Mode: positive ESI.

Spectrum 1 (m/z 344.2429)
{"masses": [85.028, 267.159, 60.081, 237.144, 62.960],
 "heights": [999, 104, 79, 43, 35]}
[M+H]+ of CAR 11:1;O, C18H33NO5 (rule-based lipid annotation). RT 6.2 min.
Peak formulas, by exact mass: 267.159 C15H23O4+ | 85.028 C4H5O2+ | 60.081 C3H10N+

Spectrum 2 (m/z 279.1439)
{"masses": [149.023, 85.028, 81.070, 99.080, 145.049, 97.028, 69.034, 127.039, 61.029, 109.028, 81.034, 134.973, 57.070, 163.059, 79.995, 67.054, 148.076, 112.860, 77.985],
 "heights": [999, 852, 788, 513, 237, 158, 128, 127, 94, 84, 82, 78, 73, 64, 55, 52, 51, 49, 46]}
Likely formula C12H22O7 ([M+H]+, ion C12H23O7+). Confidence 0.97. RT 3.2 min.
Peak formulas, by exact mass: 149.023 C8H5O3+ | 145.049 C6H9O4+ | 127.039 C6H7O3+ | 109.028 C6H5O2+ | 99.080 C6H11O+ | 97.028 C5H5O2+ | 85.028 C4H5O2+ | 81.070 C6H9+ | 81.034 C5H5O+ | 69.034 C4H5O+ | 67.054 C5H7+ | 61.029 C2H5O2+ | 57.070 C4H9+
Chance of each structure for C12H22O7 [M+H]+: OCC1OC(OC2CCC(O)CC2)C(O)C(O)C1O, p=0.14 | OCC1OC(OC2CCCCC2O)C(O)C(O)C1O (in silico), p=0.09 | other, p=0.77

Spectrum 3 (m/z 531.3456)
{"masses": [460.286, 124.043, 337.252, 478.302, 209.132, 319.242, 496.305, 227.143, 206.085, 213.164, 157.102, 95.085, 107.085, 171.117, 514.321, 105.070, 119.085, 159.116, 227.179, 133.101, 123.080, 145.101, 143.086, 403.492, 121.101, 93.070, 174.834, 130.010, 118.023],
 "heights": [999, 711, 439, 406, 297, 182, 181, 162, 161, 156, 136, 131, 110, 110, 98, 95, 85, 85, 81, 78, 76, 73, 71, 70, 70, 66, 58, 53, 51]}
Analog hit: Cys-CA | CC(CCC(=O)NC(CS)C(=O)O)C1CCC2C3C(O)CC4CC(O)CCC4(C)C3CC(O)C12C | [M+NH4]+ | delta +2.0157 | +H2. Ion C27H51N2O6S+, neutral C27H47NO6S. Suggests two more hydrogens (a reduced form). The link is tentative. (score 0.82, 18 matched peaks). RT 5.8 min.
Peak formulas, by exact mass: 460.286 C27H42NO3S+ | 227.179 C17H23+ | 227.143 C16H19O+ | 213.164 C16H21+ | 206.085 C8H16NO3S+ | 171.117 C13H15+ | 159.116 C12H15+ | 157.102 C12H13+ | 145.101 C11H13+ | 124.043 C3H10NO2S+ | 121.101 C9H13+ | 119.085 C9H11+ | 107.085 C8H11+

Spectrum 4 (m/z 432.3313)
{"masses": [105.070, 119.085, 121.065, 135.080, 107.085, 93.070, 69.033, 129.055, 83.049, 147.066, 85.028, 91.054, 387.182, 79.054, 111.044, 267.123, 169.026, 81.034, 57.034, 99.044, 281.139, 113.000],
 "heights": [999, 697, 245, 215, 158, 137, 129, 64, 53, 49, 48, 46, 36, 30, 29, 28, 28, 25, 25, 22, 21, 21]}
Composition C23H46NO6+; not identified further. Another ion of the same compound would help confirm this. Confidence 0.92. RT 6.5 min.
Peak formulas, by exact mass: 147.066 C6H11O4+ | 135.080 C9H11O+ | 129.055 C6H9O3+ | 121.065 C8H9O+ | 119.085 C9H11+ | 107.085 C8H11+ | 105.070 C8H9+ | 93.070 C7H9+ | 91.054 C7H7+ | 85.028 C4H5O2+ | 83.049 C5H7O+ | 69.033 C4H5O+

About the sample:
Sample origin: Mus musculus
Acquired on: Q Exactive
Run details: extract: 70% methanol; genotype: Baat knockout; material: ileum
Title: BAAT knockout mouse metabolome
